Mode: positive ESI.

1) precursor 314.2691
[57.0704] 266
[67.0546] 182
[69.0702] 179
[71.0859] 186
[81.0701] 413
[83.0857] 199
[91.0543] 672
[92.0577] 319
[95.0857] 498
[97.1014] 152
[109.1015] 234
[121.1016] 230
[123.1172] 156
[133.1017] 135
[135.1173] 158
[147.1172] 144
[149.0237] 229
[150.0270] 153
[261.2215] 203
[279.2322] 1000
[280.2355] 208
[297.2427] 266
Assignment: Composition C18H36NO3+; not identified further. Confidence 1.00. Retention 319 s.
Peak formulas, by exact mass: 297.2427 C18H33O3+ (loss of NH3) | 279.2322 C18H31O2+ (loss of H2O + NH3) | 261.2215 C18H29O+ (loss of 2 H2O + NH3) | 147.1172 C11H15+ | 135.1173 C10H15+ | 133.1017 C10H13+ | 123.1172 C9H15+ | 121.1016 C9H13+ | 109.1015 C8H13+ | 97.1014 C7H13+ | 95.0857 C7H11+ | 91.0543 C7H7+ | 83.0857 C6H11+ | 81.0701 C6H9+ | 71.0859 C5H11+ | 69.0702 C5H9+ | 67.0546 C5H7+ | 57.0704 C4H9+

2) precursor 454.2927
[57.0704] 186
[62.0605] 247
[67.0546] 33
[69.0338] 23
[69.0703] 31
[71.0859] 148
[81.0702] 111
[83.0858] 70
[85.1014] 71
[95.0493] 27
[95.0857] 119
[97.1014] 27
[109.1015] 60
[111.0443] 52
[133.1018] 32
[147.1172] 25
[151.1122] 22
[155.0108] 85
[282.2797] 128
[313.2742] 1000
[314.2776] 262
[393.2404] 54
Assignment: Fragments are those of a lysophosphatidylethanolamine. Mass fits LPE 16:0, C21H44NO7P, as [M+H]+. Branching and the place of the chain on the backbone are not determined. Retention 315 s.
Peak formulas, by exact mass: 393.2404 C19H38O6P+ (loss of C2H7NO) | 313.2742 C19H37O3+ | 282.2797 C18H36NO+ | 155.0108 C3H8O5P+ | 111.0443 C6H7O2+ | 109.1015 C8H13+ | 95.0857 C7H11+ | 85.1014 C6H13+ | 83.0858 C6H11+ | 81.0702 C6H9+ | 71.0859 C5H11+ | 62.0605 C2H8NO+ | 57.0704 C4H9+

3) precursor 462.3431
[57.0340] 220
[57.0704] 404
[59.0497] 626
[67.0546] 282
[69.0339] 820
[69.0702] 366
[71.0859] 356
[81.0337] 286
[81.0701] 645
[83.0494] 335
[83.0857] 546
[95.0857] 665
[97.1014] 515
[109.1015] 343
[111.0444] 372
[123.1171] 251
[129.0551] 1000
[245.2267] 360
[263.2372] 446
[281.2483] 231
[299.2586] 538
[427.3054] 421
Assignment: Ion C24H48NO7+, likely [M+NH4]+ of C24H44O7; structure open. Confidence 0.99. Retention 316 s.
Candidates for C24H44O7 [M+NH4]+, with the chance of each: 9-(5-carboxypentanoyloxy)-10-hydroxyoctadecanoic acid, CCCCCCCCC(O)C(CCCCCCCC(=O)O)OC(=O)CCCCC(=O)O 0.06 | CCCCCCCCC1OC1CCCCCCCC(=O)OCC(O)C1OCC(O)C1O (in silico) 0.04 | CCCCCCCCC1OC1CCCCCCCC(=O)OC(CO)C1OCC(O)C1O (in silico) 0.03 | none of these 0.87
Peak formulas, by exact mass: 427.3054 C24H43O6+ (loss of H2O + NH3) | 299.2586 C18H35O3+ | 281.2483 C18H33O2+ | 245.2267 C18H29+ | 129.0551 C6H9O3+ | 123.1171 C9H15+ | 111.0444 C6H7O2+ | 109.1015 C8H13+ | 97.1014 C7H13+ | 95.0857 C7H11+ | 83.0857 C6H11+ | 83.0494 C5H7O+ | 81.0701 C6H9+ | 81.0337 C5H5O+ | 71.0859 C5H11+ | 69.0702 C5H9+ | 69.0339 C4H5O+ | 67.0546 C5H7+ | 59.0497 C3H7O+ | 57.0704 C4H9+ | 57.0340 C3H5O+

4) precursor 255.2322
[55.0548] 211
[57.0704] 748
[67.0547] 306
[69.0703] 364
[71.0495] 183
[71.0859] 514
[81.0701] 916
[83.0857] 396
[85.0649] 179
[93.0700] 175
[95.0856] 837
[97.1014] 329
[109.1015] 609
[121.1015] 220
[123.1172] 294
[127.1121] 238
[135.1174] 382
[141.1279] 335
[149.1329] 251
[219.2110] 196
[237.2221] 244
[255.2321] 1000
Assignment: Composition C16H31O2+; not identified further. Confidence 1.00. Retention 323 s.
Peak formulas, by exact mass: 255.2321 C16H31O2+ (precursor) | 237.2221 C16H29O+ (loss of H2O) | 219.2110 C16H27+ (loss of 2 H2O) | 141.1279 C9H17O+ | 135.1174 C10H15+ | 127.1121 C8H15O+ | 123.1172 C9H15+ | 121.1015 C9H13+ | 109.1015 C8H13+ | 97.1014 C7H13+ | 95.0856 C7H11+ | 93.0700 C7H9+ | 85.0649 C5H9O+ | 83.0857 C6H11+ | 81.0701 C6H9+ | 71.0859 C5H11+ | 71.0495 C4H7O+ | 69.0703 C5H9+ | 67.0547 C5H7+ | 57.0704 C4H9+ | 55.0548 C4H7+

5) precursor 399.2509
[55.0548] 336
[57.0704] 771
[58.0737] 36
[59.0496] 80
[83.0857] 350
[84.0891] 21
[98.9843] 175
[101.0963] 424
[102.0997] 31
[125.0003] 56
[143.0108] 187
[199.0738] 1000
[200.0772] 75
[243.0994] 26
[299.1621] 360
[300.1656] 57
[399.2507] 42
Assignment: C18H39O7P, seen as [M+H]+; assigned to Tri(butoxyethyl)phosphate, CCCCOCCOP(=O)(OCCOCCCC)OCCOCCCC. Class: Organic phosphoric acids and derivatives. Confidence 0.97. Retention 316 s.
Candidates for C18H39O7P [M+H]+, with the chance of each: Tri(butoxyethyl)phosphate, CCCCOCCOP(=O)(OCCOCCCC)OCCOCCCC 0.97 | none of these 0.03
Peak formulas, by exact mass: 399.2507 C18H40O7P+ (precursor) | 299.1621 C12H28O6P+ | 199.0738 C6H16O5P+ | 143.0108 C2H8O5P+ | 125.0003 C2H6O4P+ | 101.0963 C6H13O+ | 98.9843 H4O4P+ | 83.0857 C6H11+ | 59.0496 C3H7O+ | 57.0704 C4H9+ | 55.0548 C4H7+

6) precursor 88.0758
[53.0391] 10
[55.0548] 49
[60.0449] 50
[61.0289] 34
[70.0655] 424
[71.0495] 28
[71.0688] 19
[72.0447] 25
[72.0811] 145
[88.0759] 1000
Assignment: Ion C4H10NO+, likely [M+H]+ of C4H9NO; structure open. Confidence 0.93. Retention 320 s.
Candidates for C4H9NO [M+H]+, with the chance of each: Isobutyramide, CC(C)C(N)=O 0.24 | 3-aminobutan-2-one, CC(=O)C(C)N 0.05 | none of these 0.71
Peak formulas, by exact mass: 88.0759 C4H10NO+ (precursor) | 72.0447 C3H6NO+ (loss of CH4) | 71.0495 C4H7O+ (loss of NH3) | 70.0655 C4H8N+ (loss of H2O) | 60.0449 C2H6NO+ (loss of C2H4)

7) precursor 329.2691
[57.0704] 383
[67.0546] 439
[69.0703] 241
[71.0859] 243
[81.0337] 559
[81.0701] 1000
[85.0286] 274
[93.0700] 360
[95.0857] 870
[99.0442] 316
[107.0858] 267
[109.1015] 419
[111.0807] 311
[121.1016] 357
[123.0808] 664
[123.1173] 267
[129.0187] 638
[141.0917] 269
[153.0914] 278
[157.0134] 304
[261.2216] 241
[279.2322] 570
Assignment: Ion C19H37O4+, likely [M+H]+ of C19H36O4; structure open. Confidence 0.80. Retention 328 s.
Peak formulas, by exact mass: 279.2322 C18H31O2+ (loss of CH6O2) | 261.2216 C18H29O+ (loss of CH8O3) | 153.0914 C9H13O2+ | 141.0917 C8H13O2+ | 123.1173 C9H15+ | 123.0808 C8H11O+ | 121.1016 C9H13+ | 111.0807 C7H11O+ | 109.1015 C8H13+ | 107.0858 C8H11+ | 99.0442 C5H7O2+ | 95.0857 C7H11+ | 93.0700 C7H9+ | 85.0286 C4H5O2+ | 81.0701 C6H9+ | 81.0337 C5H5O+ | 71.0859 C5H11+ | 69.0703 C5H9+ | 67.0546 C5H7+ | 57.0704 C4H9+

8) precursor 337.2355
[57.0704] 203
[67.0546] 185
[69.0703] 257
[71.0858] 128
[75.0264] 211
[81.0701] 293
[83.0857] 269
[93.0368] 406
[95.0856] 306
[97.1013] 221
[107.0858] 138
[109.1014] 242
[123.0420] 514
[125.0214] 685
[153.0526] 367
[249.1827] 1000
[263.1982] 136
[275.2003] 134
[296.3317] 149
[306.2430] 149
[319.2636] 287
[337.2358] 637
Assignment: Composition C18H34NaO4+; not identified further. This ion alone may not settle the call. Confidence 0.93. Retention 326 s.
Peak formulas, by exact mass: 337.2358 C18H34NaO4+ (precursor) | 263.1982 C15H28NaO2+ (loss of C3H6O2) | 249.1827 C14H26NaO2+ (loss of C4H8O2) | 153.0526 C6H10NaO3+ | 125.0214 C4H6NaO3+ | 123.0420 C5H8NaO2+ | 109.1014 C8H13+ | 107.0858 C8H11+ | 97.1013 C7H13+ | 95.0856 C7H11+ | 83.0857 C6H11+ | 81.0701 C6H9+ | 71.0858 C5H11+ | 69.0703 C5H9+ | 67.0546 C5H7+ | 57.0704 C4H9+

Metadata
Species: Mus musculus
Mass spectrometer: Q Exactive
Material: blood plasma
Time: 10 weeks
Dataset: 2018 Mouse intermittent hypoxia (IH) - Blood plasma
